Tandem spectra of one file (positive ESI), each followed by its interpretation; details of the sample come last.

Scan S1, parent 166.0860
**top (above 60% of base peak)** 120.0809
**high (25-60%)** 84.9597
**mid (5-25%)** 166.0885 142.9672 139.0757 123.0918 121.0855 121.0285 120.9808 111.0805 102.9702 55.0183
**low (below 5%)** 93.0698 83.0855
Ion formula C9H12NO2+; adduct and structure open. Possibly formed in the source. It comes off at 1.8 min.
Annotated peaks: m/z 139.0757 C8H11O2+; m/z 121.0285 C7H5O2+; m/z 120.0809 C8H10N+; m/z 111.0805 C7H11O+; m/z 93.0698 C7H9+; m/z 83.0855 C6H11+; m/z 55.0183 C3H3O+

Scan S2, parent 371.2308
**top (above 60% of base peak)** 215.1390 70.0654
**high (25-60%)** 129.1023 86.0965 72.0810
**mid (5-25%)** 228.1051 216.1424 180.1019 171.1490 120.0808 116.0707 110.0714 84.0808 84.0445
Ion C17H31N4O5+, likely [M+H]+ of C17H30N4O5; structure open. Class: Polypeptides. It comes off at 1.8 min.
Chance of each structure for C17H30N4O5 [M+H]+: 0.13 CC(C)C(NC(=O)C1CCCN1C(=O)C(NC(=O)CN)C(C)C)C(=O)O (in silico); 0.03 CCC(C)C(NC(N)=O)C(=O)N1CCCC1C(=O)NC(C(=O)O)C(C)C (in silico); 0.84 none of these
Annotated peaks: m/z 215.1390 C10H19N2O3+; m/z 180.1019 C10H14NO2+; m/z 171.1490 C9H19N2O+; m/z 129.1023 C6H13N2O+; m/z 120.0808 C8H10N+; m/z 116.0707 C5H10NO2+; m/z 110.0714 C5H8N3+; m/z 86.0965 C5H12N+; m/z 84.0808 C5H10N+; m/z 84.0445 C4H6NO+; m/z 72.0810 C4H10N+; m/z 70.0654 C4H8N+

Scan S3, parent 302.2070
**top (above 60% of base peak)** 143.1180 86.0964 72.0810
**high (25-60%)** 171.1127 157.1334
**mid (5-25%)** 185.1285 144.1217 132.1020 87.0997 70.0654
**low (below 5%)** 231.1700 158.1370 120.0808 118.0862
Ion C14H28N3O4+, likely [M+H]+ of C14H27N3O4; structure open. It comes off at 1.8 min.
Chance of each structure for C14H27N3O4 [M+H]+: 0.18 Ala-Val-Ile, CCC(C)C(NC(=O)C(NC(=O)C(C)N)C(C)C)C(=O)O; 0.12 Ala-Val-Leu, CC(C)CC(NC(=O)C(NC(=O)C(C)N)C(C)C)C(=O)O; 0.70 none of these
Annotated peaks: m/z 231.1700 C11H23N2O3+; m/z 185.1285 C9H17N2O2+; m/z 171.1127 C8H15N2O2+; m/z 157.1334 C8H17N2O+; m/z 143.1180 C7H15N2O+; m/z 132.1020 C6H14NO2+; m/z 120.0808 C8H10N+; m/z 118.0862 C5H12NO2+; m/z 86.0964 C5H12N+; m/z 72.0810 C4H10N+; m/z 70.0654 C4H8N+

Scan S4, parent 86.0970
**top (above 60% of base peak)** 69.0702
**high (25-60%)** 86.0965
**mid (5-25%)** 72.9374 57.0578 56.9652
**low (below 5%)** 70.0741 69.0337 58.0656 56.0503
Ion formula C5H12N+; adduct and structure open. It comes off at 1.9 min.
Annotated peaks: m/z 86.0965 C5H12N+ (precursor); m/z 69.0702 C5H9+; m/z 58.0656 C3H8N+

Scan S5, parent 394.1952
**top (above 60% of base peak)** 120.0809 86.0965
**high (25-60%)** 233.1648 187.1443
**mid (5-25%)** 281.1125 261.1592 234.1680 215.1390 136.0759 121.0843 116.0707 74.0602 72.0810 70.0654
Ion C19H28N3O6+, likely [M+H]+ of C19H27N3O6; structure open. It comes off at 1.9 min.
Chance of each structure for C19H27N3O6 [M+H]+: 0.51 Ile-Phe-Asp, CCC(C)C(N)C(=O)NC(Cc1ccccc1)C(=O)NC(CC(=O)O)C(=O)O; 0.09 Leu-Phe-Asp, CC(C)CC(N)C(=O)NC(Cc1ccccc1)C(=O)NC(CC(=O)O)C(=O)O; 0.40 none of these
Annotated peaks: m/z 281.1125 C13H17N2O5+; m/z 261.1592 C15H21N2O2+; m/z 233.1648 C14H21N2O+; m/z 215.1390 C10H19N2O3+; m/z 187.1443 C9H19N2O2+; m/z 136.0759 C8H10NO+; m/z 120.0809 C8H10N+; m/z 116.0707 C5H10NO2+; m/z 86.0965 C5H12N+; m/z 74.0602 C3H8NO+; m/z 72.0810 C4H10N+; m/z 70.0654 C4H8N+

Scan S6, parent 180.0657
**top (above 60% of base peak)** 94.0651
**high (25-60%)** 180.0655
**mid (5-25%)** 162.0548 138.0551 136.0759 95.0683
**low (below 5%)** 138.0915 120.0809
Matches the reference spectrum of 4-Acetamidobenzoic acid. Formula C9H9NO3, ion [M+H]+, structure CC(=O)Nc1ccc(C(=O)O)cc1. It comes off at 1.9 min.
Annotated peaks: m/z 180.0655 C9H10NO3+ (precursor); m/z 162.0548 C9H8NO2+; m/z 138.0551 C7H8NO2+; m/z 136.0759 C8H10NO+; m/z 94.0651 C6H8N+

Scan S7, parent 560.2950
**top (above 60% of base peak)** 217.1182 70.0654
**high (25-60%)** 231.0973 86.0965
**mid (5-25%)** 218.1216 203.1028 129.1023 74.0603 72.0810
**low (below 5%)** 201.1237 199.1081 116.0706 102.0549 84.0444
Ion C24H42N5O10+, likely [M+H]+ of C24H41N5O10; structure open. It comes off at 1.9 min.
Chance of each structure for C24H41N5O10 [M+H]+: 0.12 CCC(C)C(NC(=O)C(CCC(=O)O)NC(=O)C(N)C(C)O)C(=O)N1CCCC1C(=O)NC(C(=O)O)C(C)O (in silico); 0.03 CC(C)CC(NC(=O)C(CCC(=O)O)NC(=O)C(N)C(C)O)C(=O)N1CCCC1C(=O)NC(C(=O)O)C(C)O (in silico); 0.85 none of these
Annotated peaks: m/z 231.0973 C9H15N2O5+; m/z 217.1182 C9H17N2O4+; m/z 203.1028 C8H15N2O4+; m/z 201.1237 C9H17N2O3+; m/z 199.1081 C9H15N2O3+; m/z 129.1023 C6H13N2O+; m/z 116.0706 C5H10NO2+; m/z 102.0549 C4H8NO2+; m/z 86.0965 C5H12N+; m/z 84.0444 C4H6NO+; m/z 74.0603 C3H8NO+; m/z 72.0810 C4H10N+; m/z 70.0654 C4H8N+

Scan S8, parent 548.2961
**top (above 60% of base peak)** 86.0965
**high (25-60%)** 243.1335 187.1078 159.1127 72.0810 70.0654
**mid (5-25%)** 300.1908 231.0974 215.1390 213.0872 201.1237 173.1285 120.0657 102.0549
Ion C23H42N5O10+, likely [M+H]+ of C23H41N5O10; structure open. It comes off at 1.9 min.
Chance of each structure for C23H41N5O10 [M+H]+: 0.14 CC(C)CC(NC(=O)C(NC(=O)C(N)CO)C(C)C)C(=O)NC(CCC(=O)O)C(=O)NC(C(=O)O)C(C)O (in silico); 0.86 none of these
Annotated peaks: m/z 300.1908 C14H26N3O4+; m/z 243.1335 C11H19N2O4+; m/z 231.0974 C9H15N2O5+; m/z 215.1390 C10H19N2O3+; m/z 213.0872 C9H13N2O4+; m/z 201.1237 C9H17N2O3+; m/z 187.1078 C8H15N2O3+; m/z 173.1285 C8H17N2O2+; m/z 159.1127 C7H15N2O2+; m/z 120.0657 C4H10NO3+; m/z 102.0549 C4H8NO2+; m/z 86.0965 C5H12N+; m/z 72.0810 C4H10N+; m/z 70.0654 C4H8N+

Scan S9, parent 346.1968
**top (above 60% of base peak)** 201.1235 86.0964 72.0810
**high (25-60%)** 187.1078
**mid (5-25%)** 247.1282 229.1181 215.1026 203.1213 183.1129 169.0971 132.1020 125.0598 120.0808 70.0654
Ion C15H28N3O6+, likely [M+H]+ of C15H27N3O6; structure open. Class: Polypeptides. It comes off at 2.0 min.
Chance of each structure for C15H27N3O6 [M+H]+: 0.09 Val-Asp-Ile, CCC(C)C(NC(=O)C(CC(=O)O)NC(=O)C(N)C(C)C)C(=O)O; 0.07 Val-Asp-Leu, CC(C)CC(NC(=O)C(CC(=O)O)NC(=O)C(N)C(C)C)C(=O)O; 0.84 none of these
Annotated peaks: m/z 247.1282 C10H19N2O5+; m/z 229.1181 C10H17N2O4+; m/z 215.1026 C9H15N2O4+; m/z 201.1235 C9H17N2O3+; m/z 187.1078 C8H15N2O3+; m/z 183.1129 C9H15N2O2+; m/z 169.0971 C8H13N2O2+; m/z 132.1020 C6H14NO2+; m/z 125.0598 C7H9O2+; m/z 120.0808 C8H10N+; m/z 86.0964 C5H12N+; m/z 72.0810 C4H10N+; m/z 70.0654 C4H8N+

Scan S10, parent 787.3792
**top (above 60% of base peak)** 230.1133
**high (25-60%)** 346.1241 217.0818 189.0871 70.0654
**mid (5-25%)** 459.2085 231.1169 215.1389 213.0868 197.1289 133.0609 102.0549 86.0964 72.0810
Ion C33H55N8O14+, likely [M+H]+ of C33H54N8O14; structure open. It comes off at 2.0 min.
Chance of each structure for C33H54N8O14 [M+H]+: 0.11 CCC(C)C(NC(=O)C(CCC(=O)O)NC(=O)C(CCC(=O)O)NC(=O)C(N)CO)C(=O)NC(C(=O)N1CCCC1C(=O)NC(CC(N)=O)C(=O)O)C(C)C (in silico); 0.89 none of these
Annotated peaks: m/z 230.1133 C9H16N3O4+; m/z 217.0818 C8H13N2O5+; m/z 215.1389 C10H19N2O3+; m/z 213.0868 C9H13N2O4+; m/z 197.1289 C10H17N2O2+; m/z 189.0871 C7H13N2O4+; m/z 133.0609 C4H9N2O3+; m/z 102.0549 C4H8NO2+; m/z 86.0964 C5H12N+; m/z 72.0810 C4H10N+; m/z 70.0654 C4H8N+

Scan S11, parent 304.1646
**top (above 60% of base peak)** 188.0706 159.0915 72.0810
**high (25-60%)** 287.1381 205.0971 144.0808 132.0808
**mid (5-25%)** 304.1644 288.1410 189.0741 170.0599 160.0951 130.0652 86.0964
Tentative: Val-trp (C16H21N3O3, [M+H]+), CC(C)C(N)C(=O)NC(Cc1c[nH]c2ccccc12)C(=O)O, or a close isomer. It comes off at 2.0 min.
Annotated peaks: m/z 304.1644 C16H22N3O3+ (precursor); m/z 287.1381 C16H19N2O3+; m/z 205.0971 C11H13N2O2+; m/z 188.0706 C11H10NO2+; m/z 170.0599 C11H8NO+; m/z 159.0915 C10H11N2+; m/z 144.0808 C10H10N+; m/z 132.0808 C9H10N+; m/z 130.0652 C9H8N+; m/z 86.0964 C5H12N+; m/z 72.0810 C4H10N+

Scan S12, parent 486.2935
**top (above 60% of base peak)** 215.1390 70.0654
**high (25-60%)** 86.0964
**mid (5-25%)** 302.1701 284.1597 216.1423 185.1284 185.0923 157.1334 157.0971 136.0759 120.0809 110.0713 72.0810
Ion C22H40N5O7+, likely [M+H]+ of C22H39N5O7; structure open. Class: Polypeptides. It comes off at 2.0 min.
Chance of each structure for C22H39N5O7 [M+H]+: 0.06 CC(C)CC(NC(=O)C(C)N)C(=O)NC(CO)C(=O)N1CCCC1C(=O)NC(C(=O)O)C(C)C (in silico); 0.06 CC(C)CC(N)C(=O)NC(C)C(=O)NC(CO)C(=O)N1CCCC1C(=O)NC(C(=O)O)C(C)C (in silico); 0.88 none of these
Annotated peaks: m/z 302.1701 C13H24N3O5+; m/z 284.1597 C13H22N3O4+; m/z 215.1390 C10H19N2O3+; m/z 185.1284 C9H17N2O2+; m/z 185.0923 C8H13N2O3+; m/z 157.1334 C8H17N2O+; m/z 157.0971 C7H13N2O2+; m/z 136.0759 C8H10NO+; m/z 120.0809 C8H10N+; m/z 110.0713 C5H8N3+; m/z 86.0964 C5H12N+; m/z 72.0810 C4H10N+; m/z 70.0654 C4H8N+

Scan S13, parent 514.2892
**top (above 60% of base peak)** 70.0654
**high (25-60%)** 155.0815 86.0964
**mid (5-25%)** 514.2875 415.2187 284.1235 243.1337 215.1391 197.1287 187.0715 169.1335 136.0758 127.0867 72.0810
Ion C23H40N5O8+, likely [M+H]+ of C23H39N5O8; structure open. It comes off at 2.0 min.
Chance of each structure for C23H39N5O8 [M+H]+: 0.09 CC(C)CC(NC(=O)C(CCC(=O)O)NC(=O)CNC(=O)C1CCCN1C(=O)C(N)C(C)C)C(=O)O (in silico); 0.04 CCC(C)C(NC(=O)C(CCC(=O)O)NC(=O)CNC(=O)C1CCCN1C(=O)C(N)C(C)C)C(=O)O (in silico); 0.87 none of these
Annotated peaks: m/z 514.2875 C23H40N5O8+ (precursor); m/z 415.2187 C18H31N4O7+; m/z 284.1235 C12H18N3O5+; m/z 243.1337 C11H19N2O4+; m/z 215.1391 C10H19N2O3+; m/z 197.1287 C10H17N2O2+; m/z 187.0715 C7H11N2O4+; m/z 169.1335 C9H17N2O+; m/z 155.0815 C7H11N2O2+; m/z 136.0758 C8H10NO+; m/z 127.0867 C6H11N2O+; m/z 86.0964 C5H12N+; m/z 72.0810 C4H10N+; m/z 70.0654 C4H8N+

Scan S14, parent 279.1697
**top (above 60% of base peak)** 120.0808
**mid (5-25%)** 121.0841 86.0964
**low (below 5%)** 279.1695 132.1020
H-Phe-Leu-OH, C15H22N2O3, [M+H]+, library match (level 2). SMILES C(C)(C)CC(NC(=O)C(N)Cc1ccccc1)C(=O)O Alternative with the same formula: Phenylalanylisoleucine (CCC(C)C(NC(=O)C(N)Cc1ccccc1)C(=O)O). It comes off at 2.1 min.
Annotated peaks: m/z 279.1695 C15H23N2O3+ (precursor); m/z 132.1020 C6H14NO2+; m/z 120.0808 C8H10N+; m/z 86.0964 C5H12N+

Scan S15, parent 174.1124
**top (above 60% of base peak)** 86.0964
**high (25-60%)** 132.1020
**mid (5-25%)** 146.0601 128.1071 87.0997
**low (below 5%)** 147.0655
N-acetyl-l-leucine, C8H15NO3, [M+H]+, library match (level 2). SMILES CC(=O)NC(CC(C)C)C(=O)O Stereochemistry is not determined. It comes off at 2.1 min.
Annotated peaks: m/z 132.1020 C6H14NO2+; m/z 128.1071 C7H14NO+; m/z 86.0964 C5H12N+

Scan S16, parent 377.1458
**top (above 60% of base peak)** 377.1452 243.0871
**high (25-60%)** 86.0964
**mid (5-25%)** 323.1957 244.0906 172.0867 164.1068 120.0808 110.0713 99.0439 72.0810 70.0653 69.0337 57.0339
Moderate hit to Riboflavin, Cc1cc2nc3c(=O)[nH]c(=O)nc-3n(CC(O)C(O)C(O)CO)c2cc1C; C17H20N4O6 as [M+H]+. The formula is firmer than the structure. It comes off at 2.1 min.
Annotated peaks: m/z 377.1452 C17H21N4O6+ (precursor); m/z 172.0867 C10H10N3+; m/z 99.0439 C5H7O2+; m/z 69.0337 C4H5O+; m/z 57.0339 C3H5O+

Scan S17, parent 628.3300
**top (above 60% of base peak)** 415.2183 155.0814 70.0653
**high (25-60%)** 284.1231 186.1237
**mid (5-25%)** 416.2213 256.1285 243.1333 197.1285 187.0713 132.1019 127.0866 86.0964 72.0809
Ion C27H46N7O10+, likely [M+H]+ of C27H45N7O10; structure open. It comes off at 2.1 min.
Annotated peaks: m/z 415.2183 C18H31N4O7+; m/z 284.1231 C12H18N3O5+; m/z 256.1285 C11H18N3O4+; m/z 243.1333 C11H19N2O4+; m/z 197.1285 C10H17N2O2+; m/z 187.0713 C7H11N2O4+; m/z 186.1237 C8H16N3O2+; m/z 155.0814 C7H11N2O2+; m/z 132.1019 C6H14NO2+; m/z 127.0866 C6H11N2O+; m/z 86.0964 C5H12N+; m/z 72.0809 C4H10N+; m/z 70.0653 C4H8N+

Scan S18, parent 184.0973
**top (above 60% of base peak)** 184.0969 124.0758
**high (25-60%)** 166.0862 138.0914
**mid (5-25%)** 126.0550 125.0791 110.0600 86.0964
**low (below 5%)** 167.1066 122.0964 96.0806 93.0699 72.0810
Ion C9H14NO3+, likely [M+H]+ of C9H13NO3; structure open. It comes off at 2.1 min.
Chance of each structure for C9H13NO3 [M+H]+: 0.07 CC1(C)OC(=O)C2C(=O)NCCC21; 0.04 O=C(O)CC12CCCN1C(=O)CC2 (in silico); 0.89 none of these
Annotated peaks: m/z 184.0969 C9H14NO3+ (precursor); m/z 166.0862 C9H12NO2+; m/z 138.0914 C8H12NO+; m/z 126.0550 C6H8NO2+; m/z 124.0758 C7H10NO+; m/z 122.0964 C8H12N+; m/z 110.0600 C6H8NO+; m/z 86.0964 C5H12N+

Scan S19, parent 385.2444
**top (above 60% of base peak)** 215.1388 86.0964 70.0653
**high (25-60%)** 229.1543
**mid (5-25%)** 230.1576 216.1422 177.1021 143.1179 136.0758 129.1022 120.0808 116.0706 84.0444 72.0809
Ion C18H33N4O5+, likely [M+H]+ of C18H32N4O5; structure open. It comes off at 2.2 min.
Annotated peaks: m/z 229.1543 C11H21N2O3+; m/z 215.1388 C10H19N2O3+; m/z 177.1021 C10H13N2O+; m/z 143.1179 C7H15N2O+; m/z 136.0758 C8H10NO+; m/z 129.1022 C6H13N2O+; m/z 120.0808 C8H10N+; m/z 116.0706 C5H10NO2+; m/z 86.0964 C5H12N+; m/z 84.0444 C4H6NO+; m/z 72.0809 C4H10N+; m/z 70.0653 C4H8N+

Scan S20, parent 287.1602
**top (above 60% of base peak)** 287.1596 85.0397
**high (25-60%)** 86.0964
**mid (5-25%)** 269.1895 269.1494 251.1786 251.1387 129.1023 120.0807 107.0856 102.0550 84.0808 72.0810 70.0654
Ion formula probably C13H23N2O5+. It comes off at 2.2 min.
Chance of each structure for C13H22N2O5 [M+H]+: 0.12 O=C(O)CCCCCCCC(C(=O)O)C1CNC(=O)N1 (in silico); 0.88 none of these
Annotated peaks: m/z 287.1596 C13H23N2O5+ (precursor); m/z 269.1494 C13H21N2O4+; m/z 251.1387 C13H19N2O3+; m/z 129.1023 C6H13N2O+; m/z 120.0807 C8H10N+; m/z 107.0856 C8H11+; m/z 102.0550 C4H8NO2+; m/z 86.0964 C5H12N+; m/z 85.0397 C3H5N2O+; m/z 84.0808 C5H10N+; m/z 72.0810 C4H10N+; m/z 70.0654 C4H8N+

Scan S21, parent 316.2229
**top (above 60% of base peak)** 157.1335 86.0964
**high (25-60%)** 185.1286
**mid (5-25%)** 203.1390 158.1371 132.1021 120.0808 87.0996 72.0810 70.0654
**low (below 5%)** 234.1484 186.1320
Ion C15H30N3O4+, likely [M+H]+ of C15H29N3O4; structure open. It comes off at 2.3 min.
Chance of each structure for C15H29N3O4 [M+H]+: 0.08 Ala-Ile-Ile, CCC(C)C(NC(=O)C(NC(=O)C(C)N)C(C)CC)C(=O)O; 0.06 Ala-Ile-Leu, CCC(C)C(NC(=O)C(C)N)C(=O)NC(CC(C)C)C(=O)O; 0.05 Ala-Leu-Ile, CCC(C)C(NC(=O)C(CC(C)C)NC(=O)C(C)N)C(=O)O; 0.03 Ala-Leu-Leu, CC(C)CC(NC(=O)C(CC(C)C)NC(=O)C(C)N)C(=O)O; 0.78 none of these
Annotated peaks: m/z 203.1390 C9H19N2O3+; m/z 185.1286 C9H17N2O2+; m/z 157.1335 C8H17N2O+; m/z 132.1021 C6H14NO2+; m/z 120.0808 C8H10N+; m/z 86.0964 C5H12N+; m/z 72.0810 C4H10N+; m/z 70.0654 C4H8N+

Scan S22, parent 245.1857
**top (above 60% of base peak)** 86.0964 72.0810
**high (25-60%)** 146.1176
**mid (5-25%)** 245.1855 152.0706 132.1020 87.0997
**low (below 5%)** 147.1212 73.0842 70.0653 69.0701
Ion C12H25N2O3+, likely [M+H]+ of C12H24N2O3; structure open. Class: Carboxylic acids and derivatives. It comes off at 2.3 min.
Annotated peaks: m/z 245.1855 C12H25N2O3+ (precursor); m/z 146.1176 C7H16NO2+; m/z 132.1020 C6H14NO2+; m/z 86.0964 C5H12N+; m/z 72.0810 C4H10N+

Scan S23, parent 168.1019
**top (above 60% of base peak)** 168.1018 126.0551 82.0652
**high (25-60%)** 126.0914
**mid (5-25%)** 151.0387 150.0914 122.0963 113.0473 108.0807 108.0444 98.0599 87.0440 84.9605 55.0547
Ion formula C9H14NO2+; adduct and structure open. It comes off at 2.3 min.
Annotated peaks: m/z 168.1018 C9H14NO2+ (precursor); m/z 150.0914 C9H12NO+; m/z 126.0914 C7H12NO+; m/z 126.0551 C6H8NO2+; m/z 122.0963 C8H12N+; m/z 108.0807 C7H10N+; m/z 108.0444 C6H6NO+; m/z 98.0599 C5H8NO+; m/z 87.0440 C4H7O2+; m/z 82.0652 C5H8N+; m/z 55.0547 C4H7+

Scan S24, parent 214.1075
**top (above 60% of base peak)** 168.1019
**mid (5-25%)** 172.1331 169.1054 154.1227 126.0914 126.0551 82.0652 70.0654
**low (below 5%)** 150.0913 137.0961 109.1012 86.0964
Ion C10H16NO4+, likely [M+H]+ of C10H15NO4; structure open. It comes off at 2.3 min.
Chance of each structure for C10H15NO4 [M+H]+: 0.07 kainic acid, C=C(C)C1CNC(C(=O)O)C1CC(=O)O; 0.07 2-(2,5-dihydroxypyrrol-1-yl)-4-methylpentanoic acid, CC(C)CC(C(=O)O)n1c(O)ccc1O; 0.05 CC1(C)OC(=O)CC2C(C(=O)O)NCC21; 0.03 4-methyl-2-(prop-2-ynoxycarbonylamino)pentanoic acid, C#CCOC(=O)NC(CC(C)C)C(=O)O; 0.78 none of these
Annotated peaks: m/z 168.1019 C9H14NO2+; m/z 137.0961 C9H13O+; m/z 126.0914 C7H12NO+; m/z 126.0551 C6H8NO2+; m/z 109.1012 C8H13+; m/z 86.0964 C5H12N+; m/z 82.0652 C5H8N+; m/z 70.0654 C4H8N+

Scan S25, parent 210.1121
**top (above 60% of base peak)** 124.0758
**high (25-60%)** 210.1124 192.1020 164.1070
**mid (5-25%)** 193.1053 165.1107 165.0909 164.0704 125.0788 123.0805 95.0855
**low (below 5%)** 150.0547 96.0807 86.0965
Ion C11H16NO3+, likely [M+H]+ of C11H15NO3; structure open. It comes off at 2.3 min.
Annotated peaks: m/z 210.1124 C11H16NO3+ (precursor); m/z 192.1020 C11H14NO2+; m/z 165.0909 C10H13O2+; m/z 164.1070 C10H14NO+; m/z 164.0704 C9H10NO2+; m/z 150.0547 C8H8NO2+; m/z 124.0758 C7H10NO+; m/z 123.0805 C8H11O+; m/z 96.0807 C6H10N+; m/z 95.0855 C7H11+; m/z 86.0965 C5H12N+

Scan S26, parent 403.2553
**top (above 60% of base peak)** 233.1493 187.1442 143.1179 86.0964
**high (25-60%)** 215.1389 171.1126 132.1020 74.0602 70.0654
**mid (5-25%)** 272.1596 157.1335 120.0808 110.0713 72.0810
Ion C18H35N4O6+, likely [M+H]+ of C18H34N4O6; structure open. It comes off at 2.4 min.
Annotated peaks: m/z 272.1596 C12H22N3O4+; m/z 233.1493 C10H21N2O4+; m/z 215.1389 C10H19N2O3+; m/z 187.1442 C9H19N2O2+; m/z 171.1126 C8H15N2O2+; m/z 157.1335 C8H17N2O+; m/z 143.1179 C7H15N2O+; m/z 132.1020 C6H14NO2+; m/z 120.0808 C8H10N+; m/z 110.0713 C5H8N3+; m/z 86.0964 C5H12N+; m/z 74.0602 C3H8NO+; m/z 72.0810 C4H10N+; m/z 70.0654 C4H8N+

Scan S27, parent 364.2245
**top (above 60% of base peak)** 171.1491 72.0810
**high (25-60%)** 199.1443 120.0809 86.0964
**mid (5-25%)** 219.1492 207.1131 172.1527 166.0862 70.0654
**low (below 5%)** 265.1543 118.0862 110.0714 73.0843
Ion C19H30N3O4+, likely [M+H]+ of C19H29N3O4; structure open. It comes off at 2.4 min.
Chance of each structure for C19H29N3O4 [M+H]+: 0.10 Val-Val-Phe, CC(C)C(N)C(=O)NC(C(=O)NC(Cc1ccccc1)C(=O)O)C(C)C; 0.90 none of these
Annotated peaks: m/z 219.1492 C13H19N2O+; m/z 207.1131 C11H15N2O2+; m/z 199.1443 C10H19N2O2+; m/z 171.1491 C9H19N2O+; m/z 166.0862 C9H12NO2+; m/z 120.0809 C8H10N+; m/z 86.0964 C5H12N+; m/z 72.0810 C4H10N+; m/z 70.0654 C4H8N+

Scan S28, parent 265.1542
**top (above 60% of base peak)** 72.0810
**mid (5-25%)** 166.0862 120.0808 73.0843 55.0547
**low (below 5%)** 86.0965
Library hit: Valylphenylalanine; C14H20N2O3; [M+H]+; CC(C)C(N)C(=O)NC(Cc1ccccc1)C(=O)O. It comes off at 2.4 min.
Annotated peaks: m/z 166.0862 C9H12NO2+ from *NC(Cc1ccccc1)C(=O)O; m/z 120.0808 C8H10N+ phenylalanine immonium; m/z 86.0965 C5H12N+; m/z 72.0810 C4H10N+ valine immonium; m/z 55.0547 C4H7+

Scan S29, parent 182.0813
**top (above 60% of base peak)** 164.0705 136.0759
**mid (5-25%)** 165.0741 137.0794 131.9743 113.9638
Ion formula C9H12NO3+; adduct and structure open. It comes off at 2.4 min.
Annotated peaks: m/z 164.0705 C9H10NO2+; m/z 136.0759 C8H10NO+

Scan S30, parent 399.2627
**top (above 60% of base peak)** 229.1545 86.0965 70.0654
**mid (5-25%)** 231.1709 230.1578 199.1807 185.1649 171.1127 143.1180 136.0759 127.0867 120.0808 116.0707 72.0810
Ion C19H35N4O5+, likely [M+H]+ of C19H34N4O5; structure open. It comes off at 2.5 min.
Chance of each structure for C19H34N4O5 [M+H]+: 0.07 CCC(C)C(NC(=O)CN)C(=O)NC(C(=O)N1CCCC1C(=O)O)C(C)CC (in silico); 0.06 CCC(C)C(NC(=O)CN)C(=O)NC(CC(C)C)C(=O)N1CCCC1C(=O)O (in silico); 0.87 none of these
Annotated peaks: m/z 231.1709 C11H23N2O3+; m/z 229.1545 C11H21N2O3+; m/z 199.1807 C11H23N2O+; m/z 185.1649 C10H21N2O+; m/z 171.1127 C8H15N2O2+; m/z 143.1180 C7H15N2O+; m/z 136.0759 C8H10NO+; m/z 127.0867 C6H11N2O+; m/z 120.0808 C8H10N+; m/z 116.0707 C5H10NO2+; m/z 86.0965 C5H12N+; m/z 72.0810 C4H10N+; m/z 70.0654 C4H8N+

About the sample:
Source: Mus musculus
Mass spectrometer: Q-Exactive
Study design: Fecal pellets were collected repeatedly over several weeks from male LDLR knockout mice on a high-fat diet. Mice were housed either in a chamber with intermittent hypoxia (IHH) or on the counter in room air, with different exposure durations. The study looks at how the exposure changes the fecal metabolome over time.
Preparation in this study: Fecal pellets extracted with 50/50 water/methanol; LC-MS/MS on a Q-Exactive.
Material: feces
Latitude and longitude as deposited: 32.84 N, 117.26 W
Setting: In chamber
Genotype: LDLR knockout
Dose: 8 weeks
Treatment: intermittent hypoxia (IHH)
Extract: 50/50 water/methanol
Medium: high-fat diet
Time: collection 3
Cage: 1
Dataset: Mouse Fecal Metabolites
MassIVE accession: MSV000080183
